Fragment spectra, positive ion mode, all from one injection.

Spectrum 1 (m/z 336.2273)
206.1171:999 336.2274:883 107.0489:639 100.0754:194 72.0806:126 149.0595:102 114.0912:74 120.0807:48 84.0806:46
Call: Ion C18H30N3O3+, likely [M+H]+ of C18H29N3O3; structure open. Class: Phenols. Observed at 3.4 min.
Fragment ions: 336.2274 precursor; 206.1171 C12H16NO2+; 149.0595 C9H9O2+; 120.0807 C8H10N+; 114.0912 C6H12NO+; 107.0489 C7H7O+; 100.0754 C5H10NO+; 84.0806 C5H10N+; 72.0806 C4H10N+
Ranked candidates for C18H29N3O3 [M+H]+: 20% CC(=O)NCCCCNCCCNC(=O)CCc1ccc(O)cc1 (in silico); 3% CC(=O)NCCCNCCCCNC(=O)CCc1ccc(O)cc1 (in silico); 77% other

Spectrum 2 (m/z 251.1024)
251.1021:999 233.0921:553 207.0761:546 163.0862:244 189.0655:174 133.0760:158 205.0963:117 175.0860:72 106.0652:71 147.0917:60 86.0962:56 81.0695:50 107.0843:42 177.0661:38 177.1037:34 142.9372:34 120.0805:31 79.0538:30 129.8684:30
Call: The ion is C12H15N2O4+. Observed at 3.4 min.
Fragment ions: 251.1021 precursor; 233.0921 C12H13N2O3+ (H2O lost); 207.0761 C10H11N2O3+ (C2H4O lost); 205.0963 C11H13N2O2+ (CH2O2 lost); 189.0655 C10H9N2O2+ (C2H6O2 lost); 177.0661 C9H9N2O2+ (C3H6O2 lost); 175.0860 C10H11N2O+ (C2H4O3 lost); 163.0862 C9H11N2O+ (C3H4O3 lost); 147.0917 C9H11N2+; 133.0760 C8H9N2+; 120.0805 C8H10N+; 106.0652 C7H8N+; 81.0695 C6H9+; 79.0538 C6H7+

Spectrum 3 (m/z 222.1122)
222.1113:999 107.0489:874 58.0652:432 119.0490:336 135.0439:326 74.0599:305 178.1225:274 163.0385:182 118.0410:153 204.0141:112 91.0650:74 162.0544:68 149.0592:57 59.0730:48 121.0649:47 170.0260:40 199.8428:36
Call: The ion is C12H16NO3+. Observed at 3.4 min.
Fragment ions: 222.1113 precursor; 178.1225 C11H16NO+ (CO2 lost); 163.0385 C9H7O3+ (C3H9N lost); 162.0544 C9H8NO2+ (C3H8O lost); 149.0592 C9H9O2+ (C3H7NO lost); 135.0439 C8H7O2+ (C4H9NO lost); 121.0649 C8H9O+; 119.0490 C8H7O+; 118.0410 C8H6O+•; 107.0489 C7H7O+; 74.0599 C3H8NO+; 58.0652 C3H8N+

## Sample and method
Sample origin: Mus musculus
MS platform: Q Exactive
Preparation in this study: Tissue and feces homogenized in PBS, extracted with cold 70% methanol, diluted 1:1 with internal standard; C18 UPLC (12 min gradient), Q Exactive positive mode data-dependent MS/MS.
This injection: material: feces; extract: 70% methanol
Dataset: BAAT knockout mouse metabolome
Keywords: Mouse, bile acid, BAAT
